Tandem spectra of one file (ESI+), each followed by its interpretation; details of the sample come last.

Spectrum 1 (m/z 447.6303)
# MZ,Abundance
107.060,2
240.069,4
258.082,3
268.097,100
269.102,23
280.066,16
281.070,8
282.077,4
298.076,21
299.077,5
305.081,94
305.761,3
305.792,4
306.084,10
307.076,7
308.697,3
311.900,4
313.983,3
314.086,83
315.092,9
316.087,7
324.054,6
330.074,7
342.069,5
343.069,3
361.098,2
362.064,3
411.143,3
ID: Unknown. Observed at 5.2 min.

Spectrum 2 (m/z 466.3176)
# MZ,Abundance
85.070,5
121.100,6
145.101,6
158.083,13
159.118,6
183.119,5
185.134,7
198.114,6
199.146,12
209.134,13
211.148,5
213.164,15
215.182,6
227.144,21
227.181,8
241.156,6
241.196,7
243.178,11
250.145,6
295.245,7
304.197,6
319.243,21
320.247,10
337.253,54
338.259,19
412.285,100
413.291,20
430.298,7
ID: C26H43NO6, [M+H]+: glycocholic acid or an isomer (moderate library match). C(C)(CCC(=O)NCC(=O)O)C1CCC2C3C(O)CC4CC(O)CCC4(C)C3CC(O)C12C. Belongs to Lipids and lipid-like molecules / Steroids and steroid derivatives. Observed at 4.6 min.
Peaks: 412.285 = C26H38NO3+ (3 H2O lost); 337.253 = C24H33O+; 319.243 = C24H31+; 241.196 = C18H25+; 227.181 = C17H23+; 227.144 = C16H19O+; 213.164 = C16H21+; 211.148 = C16H19+; 209.134 = C16H17+; 199.146 = C15H19+; 159.118 = C12H15+

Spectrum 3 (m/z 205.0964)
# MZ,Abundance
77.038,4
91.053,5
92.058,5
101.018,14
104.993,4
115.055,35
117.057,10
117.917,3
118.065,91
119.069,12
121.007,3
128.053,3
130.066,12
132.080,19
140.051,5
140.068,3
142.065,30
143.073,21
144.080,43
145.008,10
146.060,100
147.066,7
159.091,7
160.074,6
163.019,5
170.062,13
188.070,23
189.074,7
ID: Tryptophan, C11H12N2O2, [M+H]+, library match (level 2). SMILES NC(Cc1c[nH]c2ccccc12)C(=O)O. Observed at 1.5 min.
Peaks: 188.070 = C11H10NO2+ (NH3 lost); 159.091 = C10H11N2+ tryptophan immonium; 146.060 = C9H8NO+ (C2H5NO lost); 144.080 = C10H10N+ (CH3NO2 lost); 142.065 = C10H8N+ (CH5NO2 lost); 132.080 = C9H10N+ (*Cc1c[nH]c2ccccc12); 130.066 = C9H8N+ indolylmethyl (quinolinium); 118.065 = C8H8N+ (*c1c[nH]c2ccccc12); 115.055 = C9H7+ (C2H6N2O2 lost); 91.053 = C7H7+

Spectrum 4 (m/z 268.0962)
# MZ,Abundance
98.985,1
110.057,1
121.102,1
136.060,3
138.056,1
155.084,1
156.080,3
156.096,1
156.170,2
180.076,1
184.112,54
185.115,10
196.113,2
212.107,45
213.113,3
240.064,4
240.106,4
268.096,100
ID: Composition C16H14NO3+; not identified further. Confidence 0.99. Observed at 5.2 min.
Peaks: 268.096 = C16H14NO3+ (precursor); 240.064 = C14H10NO3+ (C2H4 lost); 212.107 = C14H14NO+ (C2O2 lost); 196.113 = C14H14N+ (C2O3 lost); 184.112 = C13H14N+ (C3O3 lost); 156.080 = C11H10N+
Candidates for C16H15NO4 [M+H-H2O]+, with the chance of each: Coumarin 343, O=C(O)c1cc2cc3c4c(c2oc1=O)CCCN4CCC3 (30%); none of these (70%)

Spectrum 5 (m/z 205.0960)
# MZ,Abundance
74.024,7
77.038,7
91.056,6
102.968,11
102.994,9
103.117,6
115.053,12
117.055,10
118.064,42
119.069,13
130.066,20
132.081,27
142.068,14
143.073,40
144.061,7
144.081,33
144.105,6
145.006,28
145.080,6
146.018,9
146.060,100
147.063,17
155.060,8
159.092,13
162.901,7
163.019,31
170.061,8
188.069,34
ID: Formula C11H12N2O2, ion [M+H]+. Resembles Tryptophan (NC(Cc1c[nH]c2ccccc12)C(=O)O) but not peak for peak; possibly an isomer. Belongs to Organoheterocyclic compounds > Indoles and derivatives. Observed at 1.3 min.
Peaks: 188.069 = C11H10NO2+ (NH3 lost); 170.061 = C11H8NO+ (H2O + NH3 lost); 159.092 = C10H11N2+ (CH2O2 lost); 146.060 = C9H8NO+ (C2H5NO lost); 144.081 = C10H10N+ (CH3NO2 lost); 132.081 = C9H10N+ (C2H3NO2 lost); 130.066 = C9H8N+ (C2H5NO2 lost); 118.064 = C8H8N+ (C3H5NO2 lost); 115.053 = C9H7+ (C2H6N2O2 lost)

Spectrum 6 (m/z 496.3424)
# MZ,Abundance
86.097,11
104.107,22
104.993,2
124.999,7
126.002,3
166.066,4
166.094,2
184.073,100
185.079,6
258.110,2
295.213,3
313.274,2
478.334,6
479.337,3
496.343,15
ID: Level 3: C24H50NO7P | [M+H]+ | LPC 16:0 or isomer. Class: lysophosphatidylcholine. Observed at 6.6 min.
Peaks: 496.343 = C24H51NO7P+ (precursor); 313.274 = C19H37O3+; 184.073 = C5H15NO4P+; 166.066 = C12H8N+; 124.999 = C2H6O4P+; 104.107 = C5H14NO+; 86.097 = C5H12N+

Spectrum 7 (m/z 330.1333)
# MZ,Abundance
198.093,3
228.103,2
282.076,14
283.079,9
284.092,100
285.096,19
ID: C18H20NO5+; most likely C18H19NO5 as [M+H]+. No structure assigned. Confidence 0.96. Observed at 4.6 min.
Peaks: 284.092 = C16H14NO4+ (C2H6O lost); 282.076 = C16H12NO4+ (C2H8O lost)

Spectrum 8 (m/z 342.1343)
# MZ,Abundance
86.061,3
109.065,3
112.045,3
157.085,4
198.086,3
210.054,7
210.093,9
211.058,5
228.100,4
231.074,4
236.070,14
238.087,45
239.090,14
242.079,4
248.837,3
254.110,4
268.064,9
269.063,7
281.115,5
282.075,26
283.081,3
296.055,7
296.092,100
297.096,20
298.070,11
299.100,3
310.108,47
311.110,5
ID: Composition C19H20NO5+; not identified further. Confidence 0.98. Observed at 3.4 min.
Peaks: 310.108 = C18H16NO4+ (CH4O lost); 298.070 = C16H12NO5+ (C3H8 lost); 296.092 = C17H14NO4+ (C2H6O lost); 282.075 = C16H12NO4+ (C3H8O lost); 281.115 = C18H17O3+ (CH3NO2 lost); 242.079 = C14H12NO3+; 238.087 = C15H12NO2+; 236.070 = C15H10NO2+; 228.100 = C14H14NO2+; 211.058 = C10H11O5+; 210.054 = C13H8NO2+; 157.085 = C8H13O3+

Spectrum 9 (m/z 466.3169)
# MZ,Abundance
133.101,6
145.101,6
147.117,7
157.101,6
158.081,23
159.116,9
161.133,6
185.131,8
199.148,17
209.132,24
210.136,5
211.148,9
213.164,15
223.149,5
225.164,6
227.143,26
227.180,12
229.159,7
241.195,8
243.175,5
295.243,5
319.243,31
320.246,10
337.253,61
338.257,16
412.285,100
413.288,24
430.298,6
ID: Level 3: C26H43NO6 | [M+H]+ | glycocholic acid or isomer | CC(CCC(=O)NCC(=O)O)C1CCC2C3C(O)CC4CC(O)CCC4(C)C3CC(O)C12C Could also be glycohyocholic acid (CC(CCC(=O)NCC(=O)O)C1CCC2C3C(O)C(O)C4CC(O)CCC4(C)C3CCC12C). Belongs to Steroids and steroid derivatives. Observed at 4.7 min.
Peaks: 412.285 = C26H38NO3+ (3 H2O lost); 337.253 = C24H33O+; 319.243 = C24H31+; 241.195 = C18H25+; 229.159 = C16H21O+; 227.180 = C17H23+; 227.143 = C16H19O+; 225.164 = C17H21+; 223.149 = C17H19+; 213.164 = C16H21+; 211.148 = C16H19+; 209.132 = C16H17+; 199.148 = C15H19+; 185.131 = C14H17+; 161.133 = C12H17+; 159.116 = C12H15+; 158.081 = C7H12NO3+; 157.101 = C12H13+; 147.117 = C11H15+; 145.101 = C11H13+; 133.101 = C10H13+

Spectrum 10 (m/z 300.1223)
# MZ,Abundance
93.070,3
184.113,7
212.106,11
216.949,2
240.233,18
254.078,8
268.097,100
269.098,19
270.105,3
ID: C17H18NO4+; most likely C17H17NO4 as [M+H]+. No structure assigned. Confidence 0.90. Observed at 5.3 min.
Peaks: 268.097 = C16H14NO3+ (CH4O lost); 212.106 = C14H14NO+ (C3H4O3 lost); 184.113 = C13H14N+
Candidates for C17H17NO4 [M+H]+, with the chance of each: COC(=O)c1cc2cc3c4c(c2oc1=O)CCCN4CCC3 (in silico) (21%); none of these (79%)

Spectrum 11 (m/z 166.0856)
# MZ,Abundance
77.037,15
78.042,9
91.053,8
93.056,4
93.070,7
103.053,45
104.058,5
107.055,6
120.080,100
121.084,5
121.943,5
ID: Best structure, with high confidence: Phenylalanine, NC(Cc1ccccc1)C(=O)O (C9H11NO2, [M+H]+). Likely class: Carboxylic acids and derivatives. Confidence 0.92. Observed at 0.9 min.
Peaks: 120.080 = C8H10N+ phenylalanine immonium; 103.053 = C8H7+ (CH5NO2 lost); 93.070 = C7H9+ (*Cc1ccccc1); 91.053 = C7H7+ benzyl/tropylium
Candidates for C9H11NO2 [M+H]+, with the chance of each: Phenylalanine, NC(Cc1ccccc1)C(=O)O (92%); none of these (8%)

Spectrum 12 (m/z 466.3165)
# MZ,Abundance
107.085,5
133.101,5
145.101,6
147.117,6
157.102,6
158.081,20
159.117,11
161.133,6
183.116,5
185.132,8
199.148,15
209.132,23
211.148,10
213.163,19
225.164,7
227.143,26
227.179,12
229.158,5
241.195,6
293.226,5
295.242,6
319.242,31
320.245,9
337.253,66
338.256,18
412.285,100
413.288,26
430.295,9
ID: [M+H]+, C26H43NO6, CC(CCC(=O)NCC(=O)O)C1CCC2C3C(O)CC4CC(O)CCC4(C)C3CC(O)C12C, glycocholic acid [level 2] Alternative with the same formula: glycohyocholic acid (CC(CCC(=O)NCC(=O)O)C1CCC2C3C(O)C(O)C4CC(O)CCC4(C)C3CCC12C). Observed at 4.8 min.
Peaks: 430.295 = C26H40NO4+ (2 H2O lost); 412.285 = C26H38NO3+ (3 H2O lost); 337.253 = C24H33O+; 319.242 = C24H31+; 241.195 = C18H25+; 227.179 = C17H23+; 227.143 = C16H19O+; 225.164 = C17H21+; 213.163 = C16H21+; 211.148 = C16H19+; 209.132 = C16H17+; 199.148 = C15H19+; 185.132 = C14H17+; 183.116 = C14H15+; 161.133 = C12H17+; 159.117 = C12H15+; 158.081 = C7H12NO3+; 157.102 = C12H13+; 147.117 = C11H15+; 145.101 = C11H13+; 133.101 = C10H13+; 107.085 = C8H11+

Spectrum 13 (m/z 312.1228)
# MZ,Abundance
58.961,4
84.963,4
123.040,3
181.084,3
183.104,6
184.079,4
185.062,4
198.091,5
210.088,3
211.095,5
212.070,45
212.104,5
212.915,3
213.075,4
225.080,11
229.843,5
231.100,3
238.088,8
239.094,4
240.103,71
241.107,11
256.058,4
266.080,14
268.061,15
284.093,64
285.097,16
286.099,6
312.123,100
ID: Composition C18H18NO4+; not identified further. Confidence 1.00. Observed at 4.5 min.
Peaks: 312.123 = C18H18NO4+ (precursor); 284.093 = C16H14NO4+ (C2H4 lost); 268.061 = C15H10NO4+ (C3H8 lost); 266.080 = C16H12NO3+ (C2H6O lost); 256.058 = C14H10NO4+ (C4H8 lost); 240.103 = C15H14NO2+ (C3H4O2 lost); 238.088 = C15H12NO2+ (C3H6O2 lost); 231.100 = C14H15O3+ (C4H3NO lost); 212.070 = C13H10NO2+; 198.091 = C13H12NO+; 181.084 = C10H13O3+

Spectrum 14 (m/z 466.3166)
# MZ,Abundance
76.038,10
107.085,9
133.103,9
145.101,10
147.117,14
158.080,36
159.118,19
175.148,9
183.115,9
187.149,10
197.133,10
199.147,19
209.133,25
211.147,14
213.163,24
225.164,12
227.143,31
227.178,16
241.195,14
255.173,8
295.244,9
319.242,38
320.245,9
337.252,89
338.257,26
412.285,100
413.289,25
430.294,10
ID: [M+H]+ of C26H43NO6. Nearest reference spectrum glycocholic acid, C12CCC(C(C)CCC(=O)NCC(=O)O)C1(C)C(O)CC1C2C(O)CC2CC(O)CCC21C; the fit is partial, so an isomer is as likely. Alternative with the same formula: glycohyocholic acid (CC(CCC(=O)NCC(=O)O)C1CCC2C3C(O)C(O)C4CC(O)CCC4(C)C3CCC12C). Observed at 4.6 min.
Peaks: 430.294 = C26H40NO4+ (2 H2O lost); 412.285 = C26H38NO3+ (3 H2O lost); 337.252 = C24H33O+; 319.242 = C24H31+; 255.173 = C18H23O+; 241.195 = C18H25+; 227.178 = C17H23+; 227.143 = C16H19O+; 225.164 = C17H21+; 213.163 = C16H21+; 211.147 = C16H19+; 209.133 = C16H17+; 199.147 = C15H19+; 197.133 = C15H17+; 175.148 = C13H19+; 158.080 = C7H12NO3+; 147.117 = C11H15+; 145.101 = C11H13+; 107.085 = C8H11+; 76.038 = C2H6NO2+

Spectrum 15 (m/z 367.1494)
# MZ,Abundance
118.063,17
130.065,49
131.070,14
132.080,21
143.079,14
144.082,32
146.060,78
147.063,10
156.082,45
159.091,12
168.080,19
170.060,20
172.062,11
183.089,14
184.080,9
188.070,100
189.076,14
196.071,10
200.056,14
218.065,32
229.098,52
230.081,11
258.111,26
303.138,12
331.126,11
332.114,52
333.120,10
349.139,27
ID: C17H23N2O7+; most likely C17H22N2O7 as [M+H]+. No structure assigned. Confidence 0.94. Observed at 1.8 min.
Peaks: 349.139 = C17H21N2O6+ (H2O lost); 332.114 = C17H18NO6+ (H2O + NH3 lost); 331.126 = C17H19N2O5+ (2 H2O lost); 258.111 = C15H16NO3+; 230.081 = C13H12NO3+; 229.098 = C13H13N2O2+; 218.065 = C8H12NO6+; 200.056 = C8H10NO5+; 188.070 = C11H10NO2+; 184.080 = C5H14NO6+; 170.060 = C11H8NO+; 168.080 = C12H10N+; 159.091 = C10H11N2+; 146.060 = C9H8NO+; 144.082 = C10H10N+; 132.080 = C9H10N+; 130.065 = C9H8N+
Candidates for C17H22N2O7 [M+H]+, with the chance of each: 1-beta-D-Glucopyranosyl-L-tryptophan, NC(Cc1cn(C2OC(CO)C(O)C(O)C2O)c2ccccc12)C(=O)O (18%); O=CC(NC(Cc1c[nH]c2ccccc12)C(=O)O)C(O)C(O)C(O)CO (in silico) (4%); none of these (78%)

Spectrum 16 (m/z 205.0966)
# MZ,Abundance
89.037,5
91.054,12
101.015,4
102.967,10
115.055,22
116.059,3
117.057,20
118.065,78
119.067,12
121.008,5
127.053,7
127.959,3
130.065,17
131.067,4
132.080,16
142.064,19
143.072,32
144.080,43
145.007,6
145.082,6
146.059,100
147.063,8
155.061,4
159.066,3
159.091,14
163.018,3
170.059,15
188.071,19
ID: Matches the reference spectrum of Tryptophan. Formula C11H12N2O2, ion [M+H]+, structure NC(Cc1c[nH]c2ccccc12)C(=O)O. Compound class: Organoheterocyclic compounds > Indoles and derivatives. Observed at 1.5 min.
Peaks: 188.071 = C11H10NO2+ (NH3 lost); 170.059 = C11H8NO+ (H2O + NH3 lost); 159.091 = C10H11N2+ tryptophan immonium; 146.059 = C9H8NO+ (C2H5NO lost); 144.080 = C10H10N+ (CH3NO2 lost); 142.064 = C10H8N+ (CH5NO2 lost); 132.080 = C9H10N+ (*Cc1c[nH]c2ccccc12); 130.065 = C9H8N+ indolylmethyl (quinolinium); 127.053 = C10H7+ (CH6N2O2 lost); 118.065 = C8H8N+ (*c1c[nH]c2ccccc12); 115.055 = C9H7+ (C2H6N2O2 lost); 91.054 = C7H7+

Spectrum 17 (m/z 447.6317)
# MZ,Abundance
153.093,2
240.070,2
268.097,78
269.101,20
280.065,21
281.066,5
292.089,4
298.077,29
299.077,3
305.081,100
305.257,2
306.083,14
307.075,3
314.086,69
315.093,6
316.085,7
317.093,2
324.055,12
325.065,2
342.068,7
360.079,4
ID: No annotation. Observed at 5.2 min.

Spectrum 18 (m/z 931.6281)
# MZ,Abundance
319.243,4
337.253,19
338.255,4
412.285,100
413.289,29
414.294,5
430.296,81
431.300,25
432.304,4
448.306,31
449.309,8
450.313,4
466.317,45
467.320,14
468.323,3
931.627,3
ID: Composition C52H87N2O12+; not identified further. Likely class: Steroids and steroid derivatives. Confidence 1.00. Observed at 4.7 min.
Peaks: 931.627 = C52H87N2O12+ (precursor); 466.317 = C26H44NO6+; 448.306 = C26H42NO5+; 430.296 = C26H40NO4+; 412.285 = C26H38NO3+; 337.253 = C24H33O+; 319.243 = C24H31+

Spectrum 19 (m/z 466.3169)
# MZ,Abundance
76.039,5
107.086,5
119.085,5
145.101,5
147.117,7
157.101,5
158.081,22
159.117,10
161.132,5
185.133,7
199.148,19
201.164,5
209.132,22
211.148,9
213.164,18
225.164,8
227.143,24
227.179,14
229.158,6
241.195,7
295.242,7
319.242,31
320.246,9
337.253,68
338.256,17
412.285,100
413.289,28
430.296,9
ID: [M+H]+ of glycocholic acid (C26H43NO6); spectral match. CC(CCC(=O)NCC(=O)O)C1CCC2C3C(O)CC4CC(O)CCC4(C)C3CC(O)C12C. Compound class: Steroids and steroid derivatives. Observed at 4.7 min.
Peaks: 430.296 = C26H40NO4+ (2 H2O lost); 412.285 = C26H38NO3+ (3 H2O lost); 337.253 = C24H33O+; 319.242 = C24H31+; 241.195 = C18H25+; 227.179 = C17H23+; 227.143 = C16H19O+; 225.164 = C17H21+; 213.164 = C16H21+; 211.148 = C16H19+; 209.132 = C16H17+; 201.164 = C15H21+; 199.148 = C15H19+; 185.133 = C14H17+; 161.132 = C12H17+; 159.117 = C12H15+; 158.081 = C7H12NO3+ (*C(C)CCC(=O)NCC(=O)O); 157.101 = C12H13+; 147.117 = C11H15+; 145.101 = C11H13+; 119.085 = C9H11+; 107.086 = C8H11+; 76.039 = C2H6NO2+

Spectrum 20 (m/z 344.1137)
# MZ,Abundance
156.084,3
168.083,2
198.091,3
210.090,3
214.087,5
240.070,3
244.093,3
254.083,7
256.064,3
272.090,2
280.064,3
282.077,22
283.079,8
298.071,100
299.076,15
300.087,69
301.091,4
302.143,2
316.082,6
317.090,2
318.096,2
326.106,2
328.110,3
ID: Composition C18H18NO6+; not identified further. Confidence 0.92. Observed at 3.8 min.
Peaks: 316.082 = C16H14NO6+ (C2H4 lost); 300.087 = C16H14NO5+ (C2H4O lost); 298.071 = C16H12NO5+ (C2H6O lost); 282.077 = C16H12NO4+ (C2H6O2 lost); 214.087 = C13H12NO2+

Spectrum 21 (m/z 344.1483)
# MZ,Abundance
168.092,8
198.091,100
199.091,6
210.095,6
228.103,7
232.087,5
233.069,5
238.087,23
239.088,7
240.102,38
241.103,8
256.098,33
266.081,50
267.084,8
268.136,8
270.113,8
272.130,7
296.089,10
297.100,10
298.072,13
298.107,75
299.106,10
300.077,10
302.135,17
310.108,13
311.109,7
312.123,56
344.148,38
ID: C19H22NO5+; most likely C19H21NO5 as [M+H]+. No structure assigned. Confidence 0.76. Observed at 3.2 min.
Peaks: 344.148 = C19H22NO5+ (precursor); 312.123 = C18H18NO4+ (CH4O lost); 310.108 = C18H16NO4+ (CH6O lost); 298.107 = C17H16NO4+ (C2H6O lost); 296.089 = C17H14NO4+ (C2H8O lost); 272.130 = C16H18NO3+ (C3H4O2 lost); 270.113 = C16H16NO3+ (C3H6O2 lost); 266.081 = C16H12NO3+ (C3H10O2 lost); 256.098 = C15H14NO3+ (C4H8O2 lost); 240.102 = C15H14NO2+; 238.087 = C15H12NO2+; 228.103 = C14H14NO2+; 198.091 = C13H12NO+

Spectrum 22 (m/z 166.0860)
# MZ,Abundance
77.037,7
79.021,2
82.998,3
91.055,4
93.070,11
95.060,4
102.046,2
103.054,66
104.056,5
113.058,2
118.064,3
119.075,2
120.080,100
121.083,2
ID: [M+H]+ of Phenylalanine (C9H11NO2); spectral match. NC(Cc1ccccc1)C(=O)O. (Organic acids and derivatives > Carboxylic acids and derivatives). Observed at 0.8 min.
Peaks: 120.080 = C8H10N+ phenylalanine immonium; 103.054 = C8H7+ (CH5NO2 lost); 93.070 = C7H9+ (*Cc1ccccc1); 91.055 = C7H7+ benzyl/tropylium

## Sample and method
Mass spectrometer: impact
Setting: static 24-well plate, 37 C
Run type: medium control
Medium: SCFM1 artificial sputum medium
Time: 72 h
Data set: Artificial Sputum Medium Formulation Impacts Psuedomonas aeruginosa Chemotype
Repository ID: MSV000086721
